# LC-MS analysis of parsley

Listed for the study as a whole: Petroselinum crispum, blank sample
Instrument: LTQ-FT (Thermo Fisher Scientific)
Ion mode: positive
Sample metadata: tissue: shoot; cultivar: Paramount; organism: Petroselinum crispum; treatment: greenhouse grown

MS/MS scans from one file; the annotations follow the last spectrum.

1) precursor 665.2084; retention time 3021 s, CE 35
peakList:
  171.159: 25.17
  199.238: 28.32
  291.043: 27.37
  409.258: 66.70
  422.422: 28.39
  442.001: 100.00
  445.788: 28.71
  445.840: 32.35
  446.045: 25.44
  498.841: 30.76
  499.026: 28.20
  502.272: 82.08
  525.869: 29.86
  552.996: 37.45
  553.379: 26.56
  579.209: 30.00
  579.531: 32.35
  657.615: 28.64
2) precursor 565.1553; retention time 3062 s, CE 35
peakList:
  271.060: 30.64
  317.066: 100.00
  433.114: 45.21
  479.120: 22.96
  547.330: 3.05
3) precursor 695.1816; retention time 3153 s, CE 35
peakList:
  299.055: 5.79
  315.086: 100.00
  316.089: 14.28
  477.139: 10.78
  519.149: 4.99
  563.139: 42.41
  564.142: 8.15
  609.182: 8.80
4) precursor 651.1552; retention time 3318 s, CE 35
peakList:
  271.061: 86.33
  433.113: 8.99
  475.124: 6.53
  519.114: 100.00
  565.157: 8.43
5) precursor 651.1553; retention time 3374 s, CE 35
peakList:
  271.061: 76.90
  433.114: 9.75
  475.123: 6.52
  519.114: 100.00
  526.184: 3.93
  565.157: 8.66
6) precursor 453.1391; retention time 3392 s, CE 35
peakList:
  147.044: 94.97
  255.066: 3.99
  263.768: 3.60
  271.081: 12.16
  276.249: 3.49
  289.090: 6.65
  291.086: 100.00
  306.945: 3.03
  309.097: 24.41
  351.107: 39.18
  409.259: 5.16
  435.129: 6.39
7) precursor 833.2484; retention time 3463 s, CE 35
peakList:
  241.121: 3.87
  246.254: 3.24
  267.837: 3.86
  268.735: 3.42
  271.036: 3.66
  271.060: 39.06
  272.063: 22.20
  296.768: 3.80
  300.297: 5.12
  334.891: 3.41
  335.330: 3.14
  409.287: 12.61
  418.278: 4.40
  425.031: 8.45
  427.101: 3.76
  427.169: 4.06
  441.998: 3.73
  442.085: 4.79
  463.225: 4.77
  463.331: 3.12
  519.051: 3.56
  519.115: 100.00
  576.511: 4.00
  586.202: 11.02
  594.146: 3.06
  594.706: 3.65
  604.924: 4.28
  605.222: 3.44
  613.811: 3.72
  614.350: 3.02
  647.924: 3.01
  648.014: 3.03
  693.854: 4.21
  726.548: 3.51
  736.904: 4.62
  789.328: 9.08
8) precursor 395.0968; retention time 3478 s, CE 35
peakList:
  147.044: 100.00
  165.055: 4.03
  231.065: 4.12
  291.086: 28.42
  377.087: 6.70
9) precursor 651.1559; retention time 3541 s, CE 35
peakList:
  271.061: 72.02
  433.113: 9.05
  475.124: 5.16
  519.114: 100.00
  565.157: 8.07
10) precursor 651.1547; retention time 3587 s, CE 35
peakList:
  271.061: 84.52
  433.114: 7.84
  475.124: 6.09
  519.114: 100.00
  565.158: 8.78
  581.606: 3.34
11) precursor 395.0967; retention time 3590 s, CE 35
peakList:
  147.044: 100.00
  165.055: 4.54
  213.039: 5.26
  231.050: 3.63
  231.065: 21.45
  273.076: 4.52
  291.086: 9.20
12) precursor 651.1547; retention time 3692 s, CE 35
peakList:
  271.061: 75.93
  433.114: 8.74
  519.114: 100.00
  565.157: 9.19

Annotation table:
1 (665.2084): Not annotated.
2 (565.1553): Composition C26H29O14+; not identified further.
Peak assignments: 271.060 C15H11O5+; 317.066 C16H13O7+; 433.114 C21H21O10+; 479.120 C22H23O12+ (loss of C4H6O2)
3 (695.1816): Composition C31H35O18+; not identified further.
Peak assignments: 299.055 C16H11O6+; 315.086 C17H15O6+; 477.139 C23H25O11+; 519.149 C25H27O12+; 563.139 C26H27O14+; 609.182 C28H33O15+ (loss of C3H2O3)
4 (651.1552): Likely formula C29H30O17 ([M+H]+, ion C29H31O17+).
Peak assignments: 271.061 C15H11O5+; 433.113 C21H21O10+; 475.124 C23H23O11+; 519.114 C24H23O13+; 565.157 C26H29O14+ (loss of C3H2O3)
5 (651.1553): Likely formula C29H30O17 ([M+H]+, ion C29H31O17+).
Peak assignments: 271.061 C15H11O5+; 433.114 C21H21O10+; 475.123 C23H23O11+; 519.114 C24H23O13+; 565.157 C26H29O14+ (loss of C3H2O3)
6 (453.1391): Composition C21H25O11+; not identified further.
Peak assignments: 147.044 C9H7O2+; 271.081 C12H15O7+; 291.086 C15H15O6+; 309.097 C15H17O7+; 351.107 C17H19O8+; 435.129 C21H23O10+ (loss of H2O)
7 (833.2484): Not annotated.
8 (395.0968): Composition C18H19O10+; not identified further. Class: Cinnamic acids and derivatives.
Peak assignments: 147.044 C9H7O2+; 165.055 C9H9O3+; 231.065 C13H11O4+; 291.086 C15H15O6+; 377.087 C18H17O9+ (loss of H2O)
9 (651.1559): Likely formula C29H30O17 ([M+H]+, ion C29H31O17+).
Peak assignments: 271.061 C15H11O5+; 433.113 C21H21O10+; 475.124 C23H23O11+; 519.114 C24H23O13+; 565.157 C26H29O14+ (loss of C3H2O3)
10 (651.1547): Likely formula C29H30O17 ([M+H]+, ion C29H31O17+).
Peak assignments: 271.061 C15H11O5+; 433.114 C21H21O10+; 475.124 C23H23O11+; 519.114 C24H23O13+
11 (395.0967): Composition C18H19O10+; not identified further. Class: Cinnamic acids and derivatives.
Peak assignments: 147.044 C9H7O2+; 165.055 C9H9O3+; 213.039 C9H9O6+; 231.065 C13H11O4+; 273.076 C15H13O5+; 291.086 C15H15O6+
12 (651.1547): Likely formula C29H30O17 ([M+H]+, ion C29H31O17+).
Peak assignments: 271.061 C15H11O5+; 433.114 C21H21O10+; 519.114 C24H23O13+; 565.157 C26H29O14+ (loss of C3H2O3)
